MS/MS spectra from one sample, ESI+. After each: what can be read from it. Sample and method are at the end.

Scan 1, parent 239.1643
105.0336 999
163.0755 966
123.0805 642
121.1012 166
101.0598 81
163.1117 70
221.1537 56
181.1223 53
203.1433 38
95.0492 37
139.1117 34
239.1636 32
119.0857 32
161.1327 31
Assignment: Composition C14H23O3+; not identified further. Confidence 1.00. RT = 7.3 min.
Peak formulas, by exact mass: 239.1636: C14H23O3+ precursor | 221.1537: C14H21O2+ | 181.1223: C11H17O2+ | 163.1117: C11H15O+ | 123.0805: C8H11O+ | 121.1012: C9H13+ | 105.0336: C7H5O+ | 101.0598: C5H9O2+

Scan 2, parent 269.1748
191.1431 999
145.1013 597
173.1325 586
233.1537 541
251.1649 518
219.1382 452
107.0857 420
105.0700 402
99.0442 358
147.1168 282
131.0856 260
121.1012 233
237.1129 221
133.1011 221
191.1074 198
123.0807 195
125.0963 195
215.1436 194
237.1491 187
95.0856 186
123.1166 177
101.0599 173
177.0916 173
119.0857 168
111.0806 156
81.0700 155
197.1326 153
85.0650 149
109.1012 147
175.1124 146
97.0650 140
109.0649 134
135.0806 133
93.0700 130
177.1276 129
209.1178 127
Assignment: Composition C15H25O4+; not identified further. Confidence 1.00. RT = 7.3 min.
Peak formulas, by exact mass: 251.1649: C15H23O3+ | 237.1491: C14H21O3+ | 233.1537: C15H21O2+ | 219.1382: C14H19O2+ | 215.1436: C15H19O+ | 209.1178: C12H17O3+ | 197.1326: C15H17+ | 191.1431: C13H19O+ | 191.1074: C12H15O2+ | 177.1276: C12H17O+ | 175.1124: C12H15O+ | 173.1325: C13H17+ | 147.1168: C11H15+ | 145.1013: C11H13+ | 135.0806: C9H11O+ | 133.1011: C10H13+ | 131.0856: C10H11+ | 125.0963: C8H13O+ | 123.1166: C9H15+ | 123.0807: C8H11O+ | 121.1012: C9H13+ | 119.0857: C9H11+ | 111.0806: C7H11O+ | 109.1012: C8H13+ | 109.0649: C7H9O+ | 107.0857: C8H11+ | 105.0700: C8H9+ | 101.0599: C5H9O2+ | 99.0442: C5H7O2+ | 97.0650: C6H9O+ | 95.0856: C7H11+ | 93.0700: C7H9+ | 85.0650: C5H9O+ | 81.0700: C6H9+

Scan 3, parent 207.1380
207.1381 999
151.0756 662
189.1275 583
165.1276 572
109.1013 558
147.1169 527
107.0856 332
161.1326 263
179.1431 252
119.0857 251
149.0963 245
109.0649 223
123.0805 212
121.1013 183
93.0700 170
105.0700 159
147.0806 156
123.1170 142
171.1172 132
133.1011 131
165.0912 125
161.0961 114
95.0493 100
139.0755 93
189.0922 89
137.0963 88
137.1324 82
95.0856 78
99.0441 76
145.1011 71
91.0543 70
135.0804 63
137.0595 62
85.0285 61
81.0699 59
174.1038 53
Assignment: Composition C13H19O2+; not identified further. Confidence 1.00. RT = 7.3 min.
Peak formulas, by exact mass: 207.1381: C13H19O2+ precursor | 189.1275: C13H17O+ | 179.1431: C12H19O+ | 171.1172: C13H15+ | 165.1276: C11H17O+ | 165.0912: C10H13O2+ | 161.1326: C12H17+ | 161.0961: C11H13O+ | 151.0756: C9H11O2+ | 149.0963: C10H13O+ | 147.1169: C11H15+ | 147.0806: C10H11O+ | 145.1011: C11H13+ | 139.0755: C8H11O2+ | 137.1324: C10H17+ | 137.0963: C9H13O+ | 137.0595: C8H9O2+ | 135.0804: C9H11O+ | 133.1011: C10H13+ | 123.1170: C9H15+ | 123.0805: C8H11O+ | 121.1013: C9H13+ | 119.0857: C9H11+ | 109.1013: C8H13+ | 109.0649: C7H9O+ | 107.0856: C8H11+ | 105.0700: C8H9+ | 99.0441: C5H7O2+ | 95.0856: C7H11+ | 95.0493: C6H7O+ | 93.0700: C7H9+ | 91.0543: C7H7+ | 85.0285: C4H5O2+ | 81.0699: C6H9+

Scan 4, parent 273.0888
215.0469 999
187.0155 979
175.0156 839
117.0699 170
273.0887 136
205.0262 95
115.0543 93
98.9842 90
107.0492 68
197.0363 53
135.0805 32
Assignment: Composition C14H18KO3+; not identified further. This ion alone may not settle the call. Confidence 0.92. RT = 7.4 min.
Peak formulas, by exact mass: 273.0887: C14H18KO3+ precursor | 215.0469: C11H12KO2+ | 205.0262: C9H10KO3+ | 197.0363: C11H10KO+ | 187.0155: C9H8KO2+ | 175.0156: C8H8KO2+ | 117.0699: C9H9+ | 115.0543: C9H7+ | 107.0492: C7H7O+ | 98.9842: C2H4KO2+

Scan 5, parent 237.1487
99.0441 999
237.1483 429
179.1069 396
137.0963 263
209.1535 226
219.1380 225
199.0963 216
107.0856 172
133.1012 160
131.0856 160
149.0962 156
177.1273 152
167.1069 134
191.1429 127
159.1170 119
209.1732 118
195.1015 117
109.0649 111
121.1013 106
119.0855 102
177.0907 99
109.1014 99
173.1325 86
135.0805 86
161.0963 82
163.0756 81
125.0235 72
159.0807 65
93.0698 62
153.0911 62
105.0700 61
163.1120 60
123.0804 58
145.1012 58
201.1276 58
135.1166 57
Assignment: Composition C14H21O3+; not identified further. Confidence 1.00. RT = 7.4 min.
Peak formulas, by exact mass: 237.1483: C14H21O3+ precursor | 219.1380: C14H19O2+ | 209.1535: C13H21O2+ | 201.1276: C14H17O+ | 195.1015: C11H15O3+ | 191.1429: C13H19O+ | 179.1069: C11H15O2+ | 177.1273: C12H17O+ | 177.0907: C11H13O2+ | 173.1325: C13H17+ | 167.1069: C10H15O2+ | 163.1120: C11H15O+ | 163.0756: C10H11O2+ | 161.0963: C11H13O+ | 159.1170: C12H15+ | 159.0807: C11H11O+ | 153.0911: C9H13O2+ | 149.0962: C10H13O+ | 145.1012: C11H13+ | 137.0963: C9H13O+ | 135.1166: C10H15+ | 135.0805: C9H11O+ | 133.1012: C10H13+ | 131.0856: C10H11+ | 125.0235: C6H5O3+ | 123.0804: C8H11O+ | 121.1013: C9H13+ | 119.0855: C9H11+ | 109.1014: C8H13+ | 109.0649: C7H9O+ | 107.0856: C8H11+ | 105.0700: C8H9+ | 99.0441: C5H7O2+ | 93.0698: C7H9+

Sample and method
Source given for the study: environmental samples
Acquired on: Q Exactive
Study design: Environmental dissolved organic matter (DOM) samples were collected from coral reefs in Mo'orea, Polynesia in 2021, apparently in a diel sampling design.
Material: reef water dissolved organic matter
Setting: coral reef
Data set: Moorea2021 Diel PearlJam Recharge
MassIVE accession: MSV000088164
